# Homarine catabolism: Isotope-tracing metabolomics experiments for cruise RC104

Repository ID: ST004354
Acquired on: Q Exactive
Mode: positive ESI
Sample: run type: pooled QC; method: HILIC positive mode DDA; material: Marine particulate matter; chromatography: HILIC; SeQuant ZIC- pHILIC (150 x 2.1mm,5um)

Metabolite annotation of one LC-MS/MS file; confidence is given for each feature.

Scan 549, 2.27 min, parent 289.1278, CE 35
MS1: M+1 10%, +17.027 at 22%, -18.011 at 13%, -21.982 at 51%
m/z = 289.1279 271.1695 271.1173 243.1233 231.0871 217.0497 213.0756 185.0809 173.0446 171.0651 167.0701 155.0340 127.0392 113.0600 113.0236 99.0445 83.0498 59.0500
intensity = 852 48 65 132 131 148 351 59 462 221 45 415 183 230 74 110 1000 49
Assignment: C13H21O7+; most likely C13H20O7 as [M+H]+. No structure assigned. Estimated probability 0.71.
Peak formulas, by exact mass: 289.1279 = C13H21O7+ precursor; 243.1233 = C12H19O5+; 231.0871 = C10H15O6+; 213.0756 = C10H13O5+; 185.0809 = C9H13O4+; 173.0446 = C7H9O5+; 171.0651 = C8H11O4+; 167.0701 = C9H11O3+; 155.0340 = C7H7O4+; 127.0392 = C6H7O3+; 113.0600 = C6H9O2+; 113.0236 = C5H5O3+; 99.0445 = C5H7O2+; 83.0498 = C5H7O+; 59.0500 = C3H7O+
Chance of each structure for C13H20O7 [M+H]+: CC1(C)OCC(C2OC(=O)C3(CO)OC(C)(C)OC23)O1 20%; CC1(C)OC2OC(COC=O)C3OC(C)(C)OC3C2O1 8%; CC1(C)OCC(C2OC(=O)C(O)C3OC(C)(C)OC23)O1 7%; something else 65%

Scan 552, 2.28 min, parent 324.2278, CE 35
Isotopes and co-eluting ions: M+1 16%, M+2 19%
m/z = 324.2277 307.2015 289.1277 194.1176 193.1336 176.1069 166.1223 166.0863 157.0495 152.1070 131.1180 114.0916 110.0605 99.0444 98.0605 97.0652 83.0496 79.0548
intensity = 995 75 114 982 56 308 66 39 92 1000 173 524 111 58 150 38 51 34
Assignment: C17H30N3O3+; most likely C17H29N3O3 as [M+H]+. No structure assigned. Estimated probability 0.84.
Peak formulas, by exact mass: 324.2277 = C17H30N3O3+ precursor; 307.2015 = C17H27N2O3+; 194.1176 = C11H16NO2+; 193.1336 = C11H17N2O+; 176.1069 = C11H14NO+; 166.1223 = C10H16NO+; 152.1070 = C9H14NO+; 131.1180 = C6H15N2O+; 114.0916 = C6H12NO+; 110.0605 = C6H8NO+; 99.0444 = C5H7O2+; 98.0605 = C5H8NO+; 83.0496 = C5H7O+

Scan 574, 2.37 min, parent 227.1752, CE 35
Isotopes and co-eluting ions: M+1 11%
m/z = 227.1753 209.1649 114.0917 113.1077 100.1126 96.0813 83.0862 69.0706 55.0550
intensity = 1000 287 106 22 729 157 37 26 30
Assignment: The ion is C12H23N2O2+. Estimated probability 0.99.
Peak formulas, by exact mass: 227.1753 = C12H23N2O2+ precursor; 209.1649 = C12H21N2O+; 114.0917 = C6H12NO+; 100.1126 = C6H14N+; 96.0813 = C6H10N+; 83.0862 = C6H11+; 55.0550 = C4H7+

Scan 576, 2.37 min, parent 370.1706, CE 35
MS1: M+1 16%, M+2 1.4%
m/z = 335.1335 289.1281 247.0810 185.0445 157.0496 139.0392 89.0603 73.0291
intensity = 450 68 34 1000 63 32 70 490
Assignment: C14H28NO10+; most likely C14H24O10 as [M+NH4]+. No structure assigned. Estimated probability 0.97.
Peak formulas, by exact mass: 289.1281 = C13H21O7+; 185.0445 = C8H9O5+; 157.0496 = C7H9O4+; 89.0603 = C4H9O2+; 73.0291 = C3H5O2+

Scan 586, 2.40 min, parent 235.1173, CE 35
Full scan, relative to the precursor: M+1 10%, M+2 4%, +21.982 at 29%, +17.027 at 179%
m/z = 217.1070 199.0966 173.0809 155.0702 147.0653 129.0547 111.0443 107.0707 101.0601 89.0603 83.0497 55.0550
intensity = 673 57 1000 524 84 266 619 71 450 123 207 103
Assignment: The ion is C10H19O6+. Likely class: Hydroxy acids and derivatives. Estimated probability 1.00.
Peak formulas, by exact mass: 217.1070 = C10H17O5+; 199.0966 = C10H15O4+; 173.0809 = C8H13O4+; 155.0702 = C8H11O3+; 147.0653 = C6H11O4+; 129.0547 = C6H9O3+; 111.0443 = C6H7O2+; 107.0707 = C4H11O3+; 101.0601 = C5H9O2+; 89.0603 = C4H9O2+; 83.0497 = C5H7O+; 55.0550 = C4H7+

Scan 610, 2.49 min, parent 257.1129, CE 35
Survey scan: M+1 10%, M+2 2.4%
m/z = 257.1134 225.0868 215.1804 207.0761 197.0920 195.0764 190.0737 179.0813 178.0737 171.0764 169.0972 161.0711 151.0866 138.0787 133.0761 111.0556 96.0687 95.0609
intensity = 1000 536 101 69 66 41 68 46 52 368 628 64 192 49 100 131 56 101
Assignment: The ion is C11H17N2O5+. Estimated probability 0.93.
Peak formulas, by exact mass: 257.1134 = C11H17N2O5+ precursor; 225.0868 = C10H13N2O4+; 207.0761 = C10H11N2O3+; 197.0920 = C9H13N2O3+; 195.0764 = C9H11N2O3+; 190.0737 = C10H10N2O2+•; 179.0813 = C9H11N2O2+; 171.0764 = C7H11N2O3+; 169.0972 = C8H13N2O2+; 161.0711 = C9H9N2O+; 151.0866 = C8H11N2O+; 133.0761 = C8H9N2+; 111.0556 = C5H7N2O+; 95.0609 = C5H7N2+

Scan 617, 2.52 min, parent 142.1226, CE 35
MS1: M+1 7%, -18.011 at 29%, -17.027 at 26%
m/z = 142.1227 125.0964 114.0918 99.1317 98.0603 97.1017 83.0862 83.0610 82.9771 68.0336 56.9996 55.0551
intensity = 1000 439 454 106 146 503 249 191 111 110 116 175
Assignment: The ion is C8H16NO+. Estimated probability 1.00.
Peak formulas, by exact mass: 142.1227 = C8H16NO+ precursor; 125.0964 = C8H13O+; 114.0918 = C6H12NO+; 98.0603 = C5H8NO+; 97.1017 = C7H13+; 83.0862 = C6H11+; 55.0551 = C4H7+
Chance of each structure for C8H17NO2 [M+H-H2O]+: Pregabalin, CC(C)CC(CN)CC(=O)O 14%; 3-aminooctanoic acid, CCCCCC(N)CC(=O)O 3%; something else 83%

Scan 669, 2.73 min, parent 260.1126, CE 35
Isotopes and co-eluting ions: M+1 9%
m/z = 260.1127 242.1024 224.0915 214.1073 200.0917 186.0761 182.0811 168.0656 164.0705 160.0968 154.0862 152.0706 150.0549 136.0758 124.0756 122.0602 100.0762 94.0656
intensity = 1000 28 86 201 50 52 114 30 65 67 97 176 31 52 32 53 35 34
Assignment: C11H18NO6+; most likely C11H17NO6 as [M+H]+. No structure assigned. Likely class: Carboxylic acids and derivatives. Estimated probability 0.96.
Peak formulas, by exact mass: 260.1127 = C11H18NO6+ precursor; 242.1024 = C11H16NO5+; 224.0915 = C11H14NO4+; 214.1073 = C10H16NO4+; 200.0917 = C9H14NO4+; 186.0761 = C8H12NO4+; 182.0811 = C9H12NO3+; 168.0656 = C8H10NO3+; 164.0705 = C9H10NO2+; 160.0968 = C7H14NO3+; 154.0862 = C8H12NO2+; 152.0706 = C8H10NO2+; 150.0549 = C8H8NO2+; 136.0758 = C8H10NO+; 124.0756 = C7H10NO+; 122.0602 = C7H8NO+; 100.0762 = C5H10NO+; 94.0656 = C6H8N+

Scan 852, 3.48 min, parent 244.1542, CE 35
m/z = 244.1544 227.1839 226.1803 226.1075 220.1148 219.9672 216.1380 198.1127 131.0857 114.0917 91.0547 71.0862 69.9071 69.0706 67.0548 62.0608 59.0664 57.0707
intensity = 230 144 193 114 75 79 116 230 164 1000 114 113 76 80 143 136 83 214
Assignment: The ion is C12H22NO4+. Estimated probability 1.00.
Peak formulas, by exact mass: 244.1544 = C12H22NO4+ precursor; 198.1127 = C10H16NO3+; 131.0857 = C10H11+; 114.0917 = C6H12NO+; 91.0547 = C7H7+; 71.0862 = C5H11+; 69.0706 = C5H9+; 67.0548 = C5H7+; 62.0608 = C2H8NO+; 57.0707 = C4H9+

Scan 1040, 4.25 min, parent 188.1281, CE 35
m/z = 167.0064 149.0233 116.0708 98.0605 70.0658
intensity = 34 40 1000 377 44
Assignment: The ion is C9H18NO3+. Estimated probability 0.98.
Peak formulas, by exact mass: 116.0708 = C5H10NO2+; 98.0605 = C5H8NO+; 70.0658 = C4H8N+

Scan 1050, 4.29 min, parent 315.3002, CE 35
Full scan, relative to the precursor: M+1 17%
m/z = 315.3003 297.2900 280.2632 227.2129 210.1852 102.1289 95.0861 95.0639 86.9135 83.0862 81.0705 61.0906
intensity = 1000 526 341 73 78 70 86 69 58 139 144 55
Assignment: The ion is C18H39N2O2+. Estimated probability 0.93.
Peak formulas, by exact mass: 315.3003 = C18H39N2O2+ precursor; 297.2900 = C18H37N2O+; 227.2129 = C13H27N2O+; 102.1289 = C6H16N+; 95.0861 = C7H11+; 83.0862 = C6H11+; 81.0705 = C6H9+

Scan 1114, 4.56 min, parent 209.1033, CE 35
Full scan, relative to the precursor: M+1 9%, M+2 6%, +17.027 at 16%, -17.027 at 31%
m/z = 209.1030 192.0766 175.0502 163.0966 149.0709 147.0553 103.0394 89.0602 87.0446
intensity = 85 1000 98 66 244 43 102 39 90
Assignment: The ion is C9H13N4O2+. Estimated probability 0.99.
Peak formulas, by exact mass: 209.1030 = C9H13N4O2+ precursor; 192.0766 = C9H10N3O2+; 149.0709 = C8H9N2O+; 147.0553 = C8H7N2O+; 87.0446 = C4H7O2+

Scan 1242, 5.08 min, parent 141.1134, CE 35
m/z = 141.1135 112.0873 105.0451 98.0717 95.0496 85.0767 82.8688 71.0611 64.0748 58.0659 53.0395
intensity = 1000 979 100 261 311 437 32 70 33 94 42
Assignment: [M+H]+, C6H12N4, C1N2CN3CN1CN(C2)C3, Methenamine [level 2]. Compound class: Triazinanes.
Peak formulas, by exact mass: 141.1135 = C6H13N4+ precursor; 112.0873 = C5H10N3+; 98.0717 = C4H8N3+; 85.0767 = C4H9N2+; 71.0611 = C3H7N2+; 58.0659 = C3H8N+

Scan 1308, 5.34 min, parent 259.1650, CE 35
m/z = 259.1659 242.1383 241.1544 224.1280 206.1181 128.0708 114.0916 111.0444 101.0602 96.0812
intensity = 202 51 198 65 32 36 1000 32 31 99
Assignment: C12H23N2O4+; most likely C12H22N2O4 as [M+H]+. No structure assigned. Likely class: Fatty Acyls. Estimated probability 0.99.
Peak formulas, by exact mass: 259.1659 = C12H23N2O4+ precursor; 241.1544 = C12H21N2O3+; 224.1280 = C12H18NO3+; 114.0916 = C6H12NO+; 96.0812 = C6H10N+
Chance of each structure for C12H22N2O4 [M+H]+: NC(=O)CCCCCNC(=O)CCCCC(=O)O (in silico) 15%; something else 85%

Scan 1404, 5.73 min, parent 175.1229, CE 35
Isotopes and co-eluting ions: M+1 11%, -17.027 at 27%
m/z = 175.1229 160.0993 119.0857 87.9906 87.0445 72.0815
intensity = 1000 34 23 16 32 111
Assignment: The ion is C11H15N2+. Estimated probability 0.97.
Peak formulas, by exact mass: 175.1229 = C11H15N2+ precursor; 160.0993 = C10H12N2+•; 119.0857 = C9H11+; 72.0815 = C4H10N+

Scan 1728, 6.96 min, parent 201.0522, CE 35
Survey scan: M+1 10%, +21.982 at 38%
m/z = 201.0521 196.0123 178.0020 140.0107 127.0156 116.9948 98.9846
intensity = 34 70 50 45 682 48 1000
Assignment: C5H14O6P+; most likely C5H13O6P as [M+H]+. No structure assigned. Estimated probability 0.98.
Peak formulas, by exact mass: 201.0521 = C5H14O6P+ precursor; 127.0156 = C2H8O4P+; 116.9948 = H6O5P+; 98.9846 = H4O4P+
Chance of each structure for C5H13O6P [M+H]+: 2,3-dihydroxypropyl ethyl hydrogen phosphate, CCOP(=O)(O)OCC(O)CO 39%; 1,3-dihydroxypropan-2-yl ethyl hydrogen phosphate, CCOP(=O)(O)OC(CO)CO 19%; something else 42%

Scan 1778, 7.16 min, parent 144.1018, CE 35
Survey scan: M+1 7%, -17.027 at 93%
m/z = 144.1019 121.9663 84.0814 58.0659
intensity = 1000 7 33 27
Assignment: The ion is C7H14NO2+. Estimated probability 0.98.
Peak formulas, by exact mass: 144.1019 = C7H14NO2+ precursor; 84.0814 = C5H10N+; 58.0659 = C3H8N+

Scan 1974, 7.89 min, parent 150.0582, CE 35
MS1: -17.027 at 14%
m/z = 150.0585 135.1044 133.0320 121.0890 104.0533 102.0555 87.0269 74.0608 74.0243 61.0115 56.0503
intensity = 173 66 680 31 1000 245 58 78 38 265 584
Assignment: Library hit: Methionine; C5H11NO2S; [M+H]+; CSCCC(N)C(=O)O. Class: Organic acids and derivatives > Carboxylic acids and derivatives.
Peak formulas, by exact mass: 150.0585 = C5H12NO2S+ precursor; 133.0320 = C5H9O2S+; 104.0533 = C4H10NS+; 102.0555 = C4H8NO2+; 87.0269 = C4H7S+; 74.0608 = C3H8NO+; 74.0243 = C2H4NO2+; 61.0115 = C2H5S+; 56.0503 = C3H6N+

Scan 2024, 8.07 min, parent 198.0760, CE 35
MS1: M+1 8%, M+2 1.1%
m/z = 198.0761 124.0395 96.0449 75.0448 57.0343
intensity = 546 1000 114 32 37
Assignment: The ion is C9H12NO4+. May be an in-source fragment. Estimated probability 0.99.
Peak formulas, by exact mass: 198.0761 = C9H12NO4+ precursor; 124.0395 = C6H6NO2+; 96.0449 = C5H6NO+

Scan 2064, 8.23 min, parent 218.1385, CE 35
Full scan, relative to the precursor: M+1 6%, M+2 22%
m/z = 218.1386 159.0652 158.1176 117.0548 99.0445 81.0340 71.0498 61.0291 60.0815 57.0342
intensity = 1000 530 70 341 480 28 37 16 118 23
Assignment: C10H20NO4+; most likely C10H20NO4 as [M]+. No structure assigned. Estimated probability 0.82.
Peak formulas, by exact mass: 218.1386 = C10H20NO4+ precursor; 159.0652 = C7H11O4+; 158.1176 = C8H16NO2+; 117.0548 = C5H9O3+; 99.0445 = C5H7O2+; 81.0340 = C5H5O+; 71.0498 = C4H7O+; 60.0815 = C3H10N+; 57.0342 = C3H5O+
